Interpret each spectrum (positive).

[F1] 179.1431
71.0495	3 C4H7O+
79.0545	15 C6H7+
81.0701	62 C6H9+ loss of C6H10O
83.0493	4 C5H7O+ loss of C7H12
83.0856	3 C6H11+ loss of C6H8O
85.0650	5 C5H9O+ loss of C7H10
91.0543	16 C7H7+ loss of C5H12O
93.0700	22 C7H9+ loss of C5H10O
95.0492	3 C6H7O+ loss of C6H12
95.0856	60 C7H11+ loss of C5H8O
97.0649	11 C6H9O+ loss of C6H10
99.0806	7
105.0700	20 C8H9+ loss of C4H10O
107.0856	11 C8H11+ loss of C4H8O
109.0648	5 C7H9O+ loss of C5H10
109.1013	5 C8H13+ loss of C4H6O
111.0805	5 C7H11O+ loss of C5H8
117.0700	2 C9H9+ loss of C3H10O
119.0857	37 C9H11+ loss of C3H8O
121.1012	11 C9H13+ loss of C3H6O
123.0805	7 C8H11O+ loss of C4H8
133.1013	24 C10H13+ loss of C2H6O
135.1169	21 C10H15+ loss of C2H4O
137.0963	4 C9H13O+ loss of C3H6
137.1324	2 C10H17+ loss of C2H2O
161.1327	71 C12H17+ loss of H2O
179.1432	100 precursor
-> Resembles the [M+H-2H2O]+ spectrum of 10-Hydroxydecanoic acid (O=C(O)CCCCCCCCCO, m/z 153.1274); the precursor differs by +C2H2. Ion formula C12H19O+. Most simply C2H2 more (two carbons and a double bond), position undetermined. The link is tentative. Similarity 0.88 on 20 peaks. Retention time: 11.6 min.

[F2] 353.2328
79.0545	36 C6H7+
81.0701	61 C6H9+
83.0857	37 C6H11+
91.0543	21 C7H7+
93.0700	45 C7H9+
95.0856	32 C7H11+
97.1013	93 C7H13+
105.0700	14 C8H9+
107.0492	9 C7H7O+
107.0856	48 C8H11+
109.1012	20 C8H13+
117.0700	13 C9H9+
119.0856	33 C9H11+
121.0650	9 C8H9O+
121.1013	18 C9H13+
125.0963	81 C8H13O+
131.0857	16 C10H11+
133.1013	15 C10H13+
135.0805	32 C9H11O+
135.1169	14 C10H15+
145.1013	19 C11H13+
149.1326	9 C11H17+
153.0910	10 C9H13O2+
159.0808	39 C11H11O+
159.1171	10 C12H15+
163.0756	19 C10H11O2+
171.1018	17 C9H15O3+
173.1324	9 C13H17+
189.1123	100 C9H17O4+
243.1749	9 C17H23O+
243.2106	15 C18H27+
261.1852	50 C17H25O2+ loss of C3H8O3
261.2213	32 C18H29O+ loss of C2H4O4
271.1691	22 C18H23O2+ loss of C2H10O3
279.1959	9 C17H27O3+ loss of C3H6O2
289.1797	28 C18H25O3+ loss of C2H8O2
-> Composition C20H33O5+; not identified further. This ion alone may not settle the call. Estimated probability 0.94. Retention time: 11.6 min.

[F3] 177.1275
79.0545	29 C6H7+ loss of C6H10O
81.0701	46 C6H9+ loss of C6H8O
83.0494	3
83.0858	3
85.0649	4
91.0543	29 C7H7+ loss of C5H10O
93.0700	90 C7H9+ loss of C5H8O
95.0492	11 C6H7O+ loss of C6H10
95.0856	9 C7H11+ loss of C5H6O
97.0649	8 C6H9O+ loss of C6H8
105.0700	22 C8H9+ loss of C4H8O
107.0494	2
107.0856	24 C8H11+ loss of C4H6O
109.0648	4 C7H9O+ loss of C5H8
111.0806	3
117.0335	5
117.0700	17 C9H9+ loss of C3H8O
119.0856	5 C9H11+ loss of C3H6O
121.0651	3
121.1013	11 C9H13+ loss of C3H4O
131.0857	24 C10H11+ loss of C2H6O
133.1013	39 C10H13+ loss of C2H4O
135.0806	6 C9H11O+ loss of C3H6
135.1169	14 C10H15+ loss of C2H2O
145.0286	11
149.0597	2
149.0963	4 C10H13O+ loss of C2H4
149.1327	34 C11H17+ loss of CO
159.1171	47 C12H15+ loss of H2O
177.1276	100 precursor
-> Composition C12H17O+; not identified further. Estimated probability 1.00. Retention time: 11.8 min.

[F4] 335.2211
79.0545	57 C6H7+
81.0701	70 C6H9+
83.0493	17 C5H7O+
83.0856	15 C6H11+
91.0543	53 C7H7+
93.0700	100 C7H9+
95.0492	35 C6H7O+
95.0856	51 C7H11+
97.0648	16 C6H9O+
97.1012	14 C7H13+
105.0700	34 C8H9+
107.0491	33 C7H7O+
107.0856	41 C8H11+
109.0649	16 C7H9O+
109.1012	23 C8H13+
117.0699	19 C9H9+
119.0857	37 C9H11+
121.0649	73 C8H9O+
121.1012	30 C9H13+
125.0962	16 C8H13O+
131.0855	31 C10H11+
133.0649	19 C9H9O+
133.1013	27 C10H13+
135.0805	30 C9H11O+
143.0858	13 C11H11+
145.1014	18 C11H13+
147.1169	15 C11H15+
149.0963	29 C10H13O+
159.0807	19 C11H11O+
161.0960	13 C11H13O+
163.0756	18 C10H11O2+
193.1224	43 C12H17O2+
261.1847	15 C17H25O2+ loss of C3H6O2
271.1693	19 C18H23O2+ loss of C2H8O2
289.1796	83 C18H25O3+ loss of C2H6O
335.2205	69 precursor
-> Composition C20H31O4+; not identified further. Estimated probability 0.99. Retention time: 11.6 min.

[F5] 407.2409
79.0546	3 C6H7+
81.0701	7 C6H9+
83.0857	1 C6H11+
91.0544	3 C7H7+
93.0703	3 C7H9+
95.0494	2 C6H7O+
95.0855	4 C7H11+
97.0649	1 C6H9O+
105.0703	2 C8H9+
107.0858	3 C8H11+
109.0651	3 C7H9O+
109.1012	2 C8H13+
119.0859	3 C9H11+
121.0651	1 C8H9O+
121.1012	3 C9H13+
123.0809	1 C8H11O+
125.0965	1 C8H13O+
131.0856	2 C10H11+
133.1013	3 C10H13+
135.0806	2 C9H11O+
143.0856	1 C11H11+
145.1015	2 C11H13+
147.1169	3 C11H15+
149.0965	1 C10H13O+
157.1023	2 C12H13+
161.0961	1 C11H13O+
221.1161	1 C11H18NaO3+
223.1317	1 C11H20NaO3+
263.1626	3 C14H24NaO3+
309.1299	9 C14H22NaO6+ loss of C7H14
315.1963	2 C20H27O3+ loss of CH9NaO3
343.1905	1
361.1663	4
361.2355	18 C20H34NaO4+ loss of CH2O2
389.2298	19 C21H34NaO5+ loss of H2O
407.2408	100 precursor
-> C21H36NaO6+; most likely C21H36O6 as [M+Na]+. No structure assigned. Estimated probability 0.93. Retention time: 11.6 min.

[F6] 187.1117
79.0545	5 C6H7+
81.0701	5 C6H9+
83.0494	1
91.0543	15 C7H7+ loss of C6H8O
93.0701	3 C7H9+ loss of C6H6O
95.0495	2 C6H7O+ loss of C7H8
103.0542	1
105.0700	5 C8H9+ loss of C5H6O
107.0493	42 C7H7O+ loss of C6H8
109.1014	8
117.0700	9 C9H9+ loss of C4H6O
119.0493	32 C8H7O+ loss of C5H8
119.0858	2
121.0650	4 C8H9O+ loss of C5H6
128.0624	1
131.0493	10 C9H7O+ loss of C4H8
131.0857	8 C10H11+ loss of C3H4O
133.0649	10 C9H9O+ loss of C4H6
141.0700	7 C11H9+ loss of C2H6O
143.0856	4 C11H11+ loss of C2H4O
145.0650	55 C10H9O+ loss of C3H6
145.1013	4 C11H13+ loss of C2H2O
146.0727	2
154.0782	2
158.0729	2
159.0807	9 C11H11O+ loss of C2H4
159.1171	8 C12H15+ loss of CO
169.1015	9 C13H13+ loss of H2O
173.1177	1
187.1120	100 precursor
-> Composition C13H15O+; not identified further. Estimated probability 0.99. Retention time: 11.7 min.

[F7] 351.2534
71.0859	34 C5H11+
79.0545	67 C6H7+
81.0701	94 C6H9+
83.0494	12 C5H7O+
83.0858	25 C6H11+
91.0543	54 C7H7+
93.0700	100 C7H9+
95.0491	15 C6H7O+
95.0856	65 C7H11+
97.0648	16 C6H9O+
99.0804	30 C6H11O+
105.0700	48 C8H9+
107.0857	65 C8H11+
109.1014	28 C8H13+
111.0806	12 C7H11O+
117.0701	17
119.0858	50 C9H11+
121.1013	58 C9H13+
131.0856	19 C10H11+
133.1013	57 C10H13+
135.1169	60 C10H15+
145.1014	23 C11H13+
147.1170	49 C11H15+
149.1328	25 C11H17+
151.1120	18 C10H15O+
159.1174	20 C12H15+
161.1327	37 C12H17+
163.1118	14 C11H15O+
171.1173	14
175.1481	11 C13H19+
179.1433	74 C12H19O+
185.1325	16
241.1954	18 C18H25+
259.2056	70
277.2159	49 C18H29O2+ loss of C3H6O2
351.2537	88 precursor
-> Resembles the [M+H]+ spectrum of FA 18:3;O (m/z 295.2268); the precursor differs by +C3H4O. Formula C21H34O4, [M+H]+. The formula is firmer than the structure. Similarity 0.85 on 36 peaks. Retention time: 11.8 min.

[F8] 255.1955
71.0495	100 C4H7O+
79.0545	18 C6H7+
81.0701	56 C6H9+
83.0494	4
83.0857	4
85.0649	16 C5H9O+
91.0543	12 C7H7+
93.0700	44 C7H9+
95.0492	5 C6H7O+
95.0856	27 C7H11+
97.0649	8 C6H9O+
99.0805	6 C6H11O+
105.0700	7 C8H9+
107.0856	16 C8H11+
109.0649	3
109.1013	3
111.0805	4 C7H11O+
117.0699	13 C9H9+
119.0856	3
121.1013	6 C9H13+
131.0857	13 C10H11+
133.1013	15 C10H13+
135.1169	32 C10H15+
149.1327	23 C11H17+
159.1171	37 C12H15+ loss of C3H12O3
177.1276	19 C12H17O+ loss of C3H10O2
195.1382	4
209.1539	4 C13H21O2+ loss of C2H6O
255.1965	2 precursor
-> Composition C15H27O3+; not identified further. Estimated probability 0.99. Retention time: 11.6 min.

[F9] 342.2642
79.0545	25 C6H7+
81.0702	10 C6H9+
83.0495	3
83.0857	26 C6H11+
91.0542	9 C7H7+
93.0701	15 C7H9+
95.0857	7 C7H11+
97.1013	77 C7H13+
105.0700	11 C8H9+
107.0857	91 C8H11+
109.0650	3
109.1013	5 C8H13+
111.0806	3
117.0700	4 C9H9+
119.0858	6 C9H11+
121.1016	3
125.0963	94 C8H13O+
131.0857	3
133.1013	7 C10H13+
135.0805	23 C9H11O+
145.1011	10 C11H13+
147.1170	6 C11H15+
149.0966	4
153.0912	20 C9H13O2+
157.1225	8 C9H17O2+
159.1173	5 C12H15+
171.1020	4 C9H15O3+
171.1171	3
173.1330	3
185.1172	3
203.1280	100 C10H19O4+
239.1800	5 C18H23+
257.1903	10 C18H25O+ loss of CH11NO3
275.2005	35 C18H27O2+ loss of CH9NO2
289.2162	14 C19H29O2+ loss of 2 H2O + NH3
307.2276	7 C19H31O3+ loss of H2O + NH3
-> Composition C19H36NO4+; not identified further. Estimated probability 0.98. Retention time: 11.7 min.

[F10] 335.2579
79.0545	14 C6H7+
81.0701	15 C6H9+
91.0543	16 C7H7+
93.0700	19 C7H9+
95.0856	14 C7H11+
97.0650	8 C6H9O+
105.0700	20 C8H9+
107.0857	14 C8H11+
109.0649	9 C7H9O+
109.1012	9 C8H13+
117.0698	7 C9H9+
119.0856	19 C9H11+
121.1014	11 C9H13+
123.0806	8 C8H11O+
131.0857	8 C10H11+
133.1014	13 C10H13+
135.0805	7 C9H11O+
137.0963	8 C9H13O+
145.1013	10 C11H13+
147.1170	11 C11H15+
149.0964	6 C10H13O+
151.1119	18 C10H15O+
159.1171	9 C12H15+
163.1118	11 C11H15O+
165.1278	9 C11H17O+
173.1326	8 C13H17+
177.1278	6 C12H17O+
193.1228	6
197.1333	5
229.1954	9 C17H25+
239.1795	15 C18H23+ loss of C3H12O3
247.2052	6 C17H27O+ loss of C4H8O2
257.1903	18 C18H25O+ loss of C3H10O2
275.2004	45 C18H27O2+ loss of C3H8O
303.2310	8
335.2581	100 precursor
-> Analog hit: FA 18:2;O3 | [M+H-2H2O]+ | delta +42.0470 | +C3H6. That gives C21H35O3+. Likely change: C3H6 more (longer chain). The link is tentative. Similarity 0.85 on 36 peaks. Retention time: 11.7 min.

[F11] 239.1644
71.0495	3 C4H7O+
79.0544	17 C6H7+
81.0337	8
81.0701	42 C6H9+
83.0493	7 C5H7O+
83.0857	9 C6H11+
91.0543	36 C7H7+
93.0699	12 C7H9+
95.0492	10 C6H7O+
95.0856	10 C7H11+
97.0649	18 C6H9O+
99.0805	6 C6H11O+
105.0700	32 C8H9+
107.0856	8 C8H11+
109.0649	8 C7H9O+
111.0440	6
111.0804	4 C7H11O+
113.0600	3
119.0856	32 C9H11+
121.1012	9 C9H13+
123.1168	7 C9H15+
129.0700	9
131.0856	12 C10H11+
133.1012	29 C10H13+
142.0779	3
147.1169	100 C11H15+ loss of C3H8O3
149.0961	7 C10H13O+ loss of C4H10O2
151.1119	4 C10H15O+ loss of C4H8O2
157.1014	29
165.1275	25 C11H17O+ loss of C3H6O2
175.1119	45 C12H15O+ loss of C2H8O2
183.1171	3
193.1224	60 C12H17O2+ loss of C2H6O
197.1324	3
211.1325	4
239.1639	10 precursor
-> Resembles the [M+H]+ spectrum of Methyl jasmonate (CCC=CCC1C(=O)CCC1CC(=O)OC, m/z 225.1485); the precursor differs by +CH2. Formula C14H22O3, [M+H]+. The link is tentative. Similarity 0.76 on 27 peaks. Retention time: 11.6 min.

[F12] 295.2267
71.0496	22 C4H7O+
79.0545	75 C6H7+
81.0701	58 C6H9+
83.0858	11 C6H11+
91.0544	52 C7H7+
93.0700	100 C7H9+
95.0493	33 C6H7O+
95.0857	48 C7H11+
97.0649	27 C6H9O+
105.0700	28 C8H9+
107.0857	50 C8H11+
109.1014	19 C8H13+
111.0805	22 C7H11O+
117.0700	37 C9H9+
119.0857	46 C9H11+
121.1013	78 C9H13+
123.0806	12 C8H11O+
125.0963	18 C8H13O+
131.0857	37 C10H11+
133.1014	43 C10H13+
135.0806	13 C9H11O+
135.1170	24 C10H15+
137.0961	15 C9H13O+
143.0858	11 C11H11+
147.1172	11 C11H15+
157.1012	13 C12H13+
175.1484	12 C13H19+
189.1640	19 C14H21+
199.1484	30 C15H19+ loss of C3H12O3
207.1748	13 C14H23O+ loss of C4H8O2
217.1593	18 C15H21O+ loss of C3H10O2
235.1697	50 C15H23O2+ loss of C3H8O
253.1802	23 C15H25O3+ loss of C3H6
263.2003	11 C17H27O2+ loss of CH4O
277.2072	13
295.2267	59 precursor
-> Composition C18H31O3+; not identified further. Estimated probability 1.00. Retention time: 11.7 min.

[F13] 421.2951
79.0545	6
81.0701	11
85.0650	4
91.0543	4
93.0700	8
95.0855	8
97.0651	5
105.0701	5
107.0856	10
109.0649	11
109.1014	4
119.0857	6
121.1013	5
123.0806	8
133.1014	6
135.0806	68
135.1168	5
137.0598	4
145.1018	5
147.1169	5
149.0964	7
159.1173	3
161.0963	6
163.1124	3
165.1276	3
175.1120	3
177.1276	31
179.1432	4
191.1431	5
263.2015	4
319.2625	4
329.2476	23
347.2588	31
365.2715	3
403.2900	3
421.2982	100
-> Not annotated. Retention time: 11.7 min.

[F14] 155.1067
71.0495	10 C4H7O+ loss of C5H8O
72.9375	9
79.0544	9 C6H7+ loss of C3H8O2
81.0701	66 C6H9+ loss of C3H6O2
83.0858	21 C6H11+ loss of C3H4O2
85.0650	10 C5H9O+ loss of C4H6O
91.0544	20 C7H7+ loss of C2H8O2
93.0700	8 C7H9+ loss of C2H6O2
95.0493	3
95.0856	12 C7H11+ loss of C2H4O2
107.0857	9 C8H11+ loss of CH4O2
109.1014	100 C8H13+ loss of CH2O2
111.0806	14 C7H11O+ loss of C2H4O
113.9639	7
119.0855	6 C9H11+ loss of 2 H2O
131.9744	3
137.0964	6 C9H13O+ loss of H2O
155.1064	6 precursor
-> Composition C9H15O2+; not identified further. Estimated probability 1.00. Retention time: 11.7 min.

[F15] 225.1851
71.0494	4 C4H7O+
79.0545	12 C6H7+
81.0336	3
81.0701	78 C6H9+
83.0493	7 C5H7O+
83.0857	17 C6H11+
85.0651	2
91.0544	16 C7H7+
93.0700	17 C7H9+
95.0492	4
95.0856	100 C7H11+
97.0649	20 C6H9O+
97.1013	11 C7H13+
99.0805	4
101.0599	5 C5H9O2+
105.0700	29 C8H9+
107.0856	11 C8H11+
109.0650	6 C7H9O+
109.1013	11 C8H13+
111.0805	6 C7H11O+
113.0962	3
115.0754	3
119.0857	41 C9H11+
121.1013	13 C9H13+
123.0805	6 C8H11O+
133.1013	32
135.1169	19 C10H15+ loss of C4H10O2
137.0966	4
137.1326	24 C10H17+ loss of C4H8O2
143.1066	2
151.1484	5 C11H19+ loss of C3H6O2
161.1327	98 C12H17+ loss of C2H8O2
179.1433	79 C12H19O+ loss of C2H6O
225.1853	8 precursor
-> Composition C14H25O2+; not identified further. Estimated probability 1.00. Retention time: 11.6 min.

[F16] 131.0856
87.0042	1
88.0043	5
91.0543	36 C7H7+ loss of C3H4
97.0097	5
103.0544	5 C8H7+ loss of C2H4
115.0544	2 C9H7+ loss of CH4
115.9642	2
116.0622	9 C9H8+•
129.0700	8
131.0857	100 precursor
-> Composition C10H11+; not identified further. Likely class: Benzene and substituted derivatives. Estimated probability 1.00. Retention time: 11.7 min.

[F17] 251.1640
79.0545	42 C6H7+
81.0338	18 C5H5O+
81.0701	58 C6H9+
83.0492	13 C5H7O+
91.0543	35 C7H7+
93.0700	46 C7H9+
95.0493	66 C6H7O+
95.0857	42 C7H11+
97.0650	10 C6H9O+
99.0806	7 C6H11O+
105.0700	19 C8H9+
107.0493	52 C7H7O+
107.0856	21 C8H11+
109.0286	55 C6H5O2+
109.0650	17 C7H9O+
117.0700	27 C9H9+
119.0857	7 C9H11+
121.0649	41 C8H9O+
123.0806	28 C8H11O+
131.0858	31 C10H11+
133.1014	9 C10H13+
135.0804	17 C9H11O+
135.1170	32 C10H15+
141.0700	17
143.0859	8
145.0649	25
145.1013	30 C11H13+
149.1328	11 C11H17+
159.0811	8
159.1171	61 C12H15+ loss of C3H8O3
163.1119	74 C11H15O+ loss of C4H8O2
169.1015	33 C13H13+ loss of C2H10O3
177.1276	44 C12H17O+ loss of C3H6O2
187.1120	84 C13H15O+ loss of C2H8O2
205.1226	100 C13H17O2+ loss of C2H6O
251.1640	39 precursor
-> Composition C15H23O3+; not identified further. Estimated probability 1.00. Retention time: 11.7 min.

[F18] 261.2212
79.0545	63 C6H7+
81.0701	50 C6H9+
83.0857	8 C6H11+
85.0650	6 C5H9O+
91.0543	37 C7H7+
93.0700	79 C7H9+
95.0492	10 C6H7O+
95.0856	38 C7H11+
97.0649	6 C6H9O+
105.0700	34 C8H9+
107.0492	17 C7H7O+
107.0856	66 C8H11+
109.0649	6 C7H9O+
109.1014	18 C8H13+
117.0699	11 C9H9+
119.0857	36 C9H11+
121.1013	45 C9H13+
123.1170	6 C9H15+
131.0857	29 C10H11+
133.1013	28 C10H13+
135.0804	20 C9H11O+
135.1169	37 C10H15+
145.1013	25 C11H13+
147.1169	17 C11H15+
149.0961	7 C10H13O+
149.1327	30 C11H17+
159.1172	17 C12H15+
161.1328	13 C12H17+
163.1483	23 C12H19+ loss of C6H10O
173.1326	17 C13H17+ loss of C5H12O
175.1479	6 C13H19+ loss of C5H10O
177.1643	9 C13H21+ loss of C5H8O
187.1483	11 C14H19+ loss of C4H10O
215.1792	6 C16H23+ loss of C2H6O
243.2109	47 C18H27+ loss of H2O
261.2215	100 precursor
-> Composition C18H29O+; not identified further. Estimated probability 1.00. Retention time: 11.6 min.

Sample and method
Species named by the depositors: Solanum lycopersicum
MS platform: Q Exactive
Material: soil
Extract: methanol-water (1:1)
Method: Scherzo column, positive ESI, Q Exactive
Project: Tomato Endophyte Positive Mode
